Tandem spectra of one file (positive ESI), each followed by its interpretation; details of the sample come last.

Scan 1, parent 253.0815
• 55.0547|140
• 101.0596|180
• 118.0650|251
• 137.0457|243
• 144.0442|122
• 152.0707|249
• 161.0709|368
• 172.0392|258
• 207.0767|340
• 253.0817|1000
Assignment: Likely formula C11H12N2O5 ([M+H]+, ion C11H13N2O5+). Retention 0.4 min.
Candidates for C11H12N2O5 [M+H]+, with the chance of each: 2-[(2-aminobenzoyl)amino]butanedioic acid, Nc1ccccc1C(=O)NC(CC(=O)O)C(=O)O, p=10%; something else, p=90%

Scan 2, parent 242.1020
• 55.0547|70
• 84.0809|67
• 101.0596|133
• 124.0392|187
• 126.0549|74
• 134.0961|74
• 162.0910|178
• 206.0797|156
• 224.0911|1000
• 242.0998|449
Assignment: Likely formula C11H15NO5 ([M+H]+, ion C11H16NO5+). Retention 0.4 min.

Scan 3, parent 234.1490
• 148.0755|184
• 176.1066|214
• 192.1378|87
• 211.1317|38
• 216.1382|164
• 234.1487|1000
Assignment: Composition C14H20NO2+; not identified further. Retention 2.6 min.

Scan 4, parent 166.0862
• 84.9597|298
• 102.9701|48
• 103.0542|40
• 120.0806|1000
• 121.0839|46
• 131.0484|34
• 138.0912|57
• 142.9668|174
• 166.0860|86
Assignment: Composition C9H12NO2+; not identified further. Likely class: Carboxylic acids and derivatives. Retention 0.7 min.

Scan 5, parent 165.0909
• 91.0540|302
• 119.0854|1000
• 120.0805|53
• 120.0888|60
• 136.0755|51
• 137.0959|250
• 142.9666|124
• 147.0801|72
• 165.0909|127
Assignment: Composition C10H13O2+; not identified further. Retention 2.8 min.

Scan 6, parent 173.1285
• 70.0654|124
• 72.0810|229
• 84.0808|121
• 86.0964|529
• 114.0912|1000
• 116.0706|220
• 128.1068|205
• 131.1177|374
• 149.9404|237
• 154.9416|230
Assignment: Likely formula C8H16N2O2 ([M+H]+, ion C8H17N2O2+). Likely class: Carboxylic acids and derivatives. Retention 0.5 min.
Candidates for C8H16N2O2 [M+H]+, with the chance of each: N-(4-acetamidobutyl)acetamide, CC(=O)NCCCCNC(C)=O, p=16%; CC(=O)C(=O)NCCCCCN (in silico), p=12%; something else, p=72%

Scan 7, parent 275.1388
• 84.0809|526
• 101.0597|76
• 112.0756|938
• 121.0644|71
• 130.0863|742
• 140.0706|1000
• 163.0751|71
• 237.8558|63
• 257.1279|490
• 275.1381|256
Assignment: Likely formula C15H18N2O3 ([M+H]+, ion C15H19N2O3+). Retention 2.5 min.
Candidates for C15H18N2O3 [M+H]+, with the chance of each: O=C(O)CCCCNCC(=O)c1c[nH]c2ccccc12 (in silico), p=10%; something else, p=90%

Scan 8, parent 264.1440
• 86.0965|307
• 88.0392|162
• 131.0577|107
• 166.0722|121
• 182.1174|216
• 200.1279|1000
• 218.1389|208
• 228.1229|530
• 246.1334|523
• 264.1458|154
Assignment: Likely formula C11H21NO6 ([M+H]+, ion C11H22NO6+). Likely class: Carboxylic acids and derivatives. Retention 0.4 min.
Candidates for C11H21NO6 [M+H]+, with the chance of each: CC(C)CC(NCC(=O)C(O)C(O)CO)C(=O)O, p=19%; CC(C)CC(NCC1(O)OCC(O)C1O)C(=O)O (in silico), p=6%; something else, p=75%

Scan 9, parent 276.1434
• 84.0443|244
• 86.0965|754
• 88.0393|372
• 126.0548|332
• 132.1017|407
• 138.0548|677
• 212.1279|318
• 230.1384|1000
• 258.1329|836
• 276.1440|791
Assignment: Composition C12H22NO6+; not identified further. Likely class: Carboxylic acids and derivatives. Retention 0.4 min.
Candidates for C12H23NO7 [M+H-H2O]+, with the chance of each: CC(C)CC(NC(C=O)C(O)C(O)C(O)CO)C(=O)O, p=25%; CC(C)CC(NCC(=O)C(O)C(O)C(O)CO)C(=O)O, p=6%; something else, p=69%

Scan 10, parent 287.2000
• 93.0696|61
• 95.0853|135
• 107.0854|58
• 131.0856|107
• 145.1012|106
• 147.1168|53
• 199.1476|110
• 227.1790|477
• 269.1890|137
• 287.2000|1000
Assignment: Composition C19H27O2+; not identified further. Retention 2.7 min.

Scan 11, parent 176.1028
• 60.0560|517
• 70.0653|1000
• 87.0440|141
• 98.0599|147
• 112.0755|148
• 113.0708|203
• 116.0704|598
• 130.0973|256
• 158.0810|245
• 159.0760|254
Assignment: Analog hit: Arginine | N=C(N)NCCCC(N)C(=O)O | [M+H]+ | delta +0.9840 | +O -HN. Formula C6H13N3O3, [M+H]+. Treat the relationship as a lead only. Retention 0.3 min.

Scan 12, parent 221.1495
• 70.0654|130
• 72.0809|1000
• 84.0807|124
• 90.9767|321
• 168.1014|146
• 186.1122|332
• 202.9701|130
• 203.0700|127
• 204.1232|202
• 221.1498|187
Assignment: Likely formula C9H20N2O4 ([M+H]+, ion C9H21N2O4+). Retention 0.2 min.
Candidates for C9H20N2O4 [M+H]+, with the chance of each: NCCCCNCC(=O)C(O)C(O)CO (in silico), p=17%; something else, p=83%

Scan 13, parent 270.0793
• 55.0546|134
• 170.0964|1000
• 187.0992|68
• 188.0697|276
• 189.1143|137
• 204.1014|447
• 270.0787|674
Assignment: Level 4: C12H15NO4S | [M+H]+. Retention 2.9 min.

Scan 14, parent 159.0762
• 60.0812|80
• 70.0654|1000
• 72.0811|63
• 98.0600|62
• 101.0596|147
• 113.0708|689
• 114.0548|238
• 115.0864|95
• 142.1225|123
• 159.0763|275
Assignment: Composition C6H11N2O3+; not identified further. Likely class: Carboxylic acids and derivatives. Retention 0.4 min.

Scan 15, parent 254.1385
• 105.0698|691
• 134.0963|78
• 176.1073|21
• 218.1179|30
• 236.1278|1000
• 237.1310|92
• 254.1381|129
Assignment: Likely formula C13H19NO4 ([M+H]+, ion C13H20NO4+). Likely class: Benzene and substituted derivatives. Retention 1.0 min.

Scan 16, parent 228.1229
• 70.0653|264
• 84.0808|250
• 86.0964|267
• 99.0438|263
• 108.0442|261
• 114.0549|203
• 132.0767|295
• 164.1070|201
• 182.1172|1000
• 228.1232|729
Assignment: Composition C11H18NO4+; not identified further. Retention 0.4 min.

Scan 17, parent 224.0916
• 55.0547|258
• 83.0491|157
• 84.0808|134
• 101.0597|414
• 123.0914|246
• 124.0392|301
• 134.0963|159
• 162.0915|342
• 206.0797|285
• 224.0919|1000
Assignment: Tentative composition C11H14NO4+. Retention 0.4 min.

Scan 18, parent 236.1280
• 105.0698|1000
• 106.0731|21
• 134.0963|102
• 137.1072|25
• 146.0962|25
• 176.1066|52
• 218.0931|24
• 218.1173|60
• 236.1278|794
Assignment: Composition C13H18NO3+; not identified further. Retention 1.0 min.

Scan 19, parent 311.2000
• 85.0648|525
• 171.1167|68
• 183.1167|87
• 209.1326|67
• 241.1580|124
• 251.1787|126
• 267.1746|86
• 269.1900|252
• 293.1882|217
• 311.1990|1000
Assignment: Composition C21H27O2+; not identified further. Retention 2.7 min.

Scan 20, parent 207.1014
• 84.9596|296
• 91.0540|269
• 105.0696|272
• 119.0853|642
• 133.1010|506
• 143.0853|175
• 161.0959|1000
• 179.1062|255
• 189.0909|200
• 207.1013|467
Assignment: Composition C12H15O3+; not identified further. Retention 2.8 min.
Candidates for C12H14O3 [M+H]+, with the chance of each: 4-methyl-2-oxatricyclo[6.3.1.04,12]dodec-7-ene-3,9-dione, CC12CCC=C3C(=O)CCC(OC1=O)C32, p=8%; 3a,4,5,6,9,10-hexahydro-1H-benzo[d][1]benzofuran-2,8-dione, O=C1C=C2CCCC3OC(=O)CC23CC1, p=8%; CC12CCC(=O)C1C1(C=CC(=O)O1)CC2, p=6%; something else, p=78%

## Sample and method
Organism: Rattus
Mass spectrometer: Q Exactive
Preparation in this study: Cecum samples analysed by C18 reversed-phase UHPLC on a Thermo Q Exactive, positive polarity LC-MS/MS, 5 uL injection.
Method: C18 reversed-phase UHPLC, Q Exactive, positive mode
Material: cecum
Dataset: SEED - Rat Cecum
Tags: SEED, CMI, rat, cecum
Accession: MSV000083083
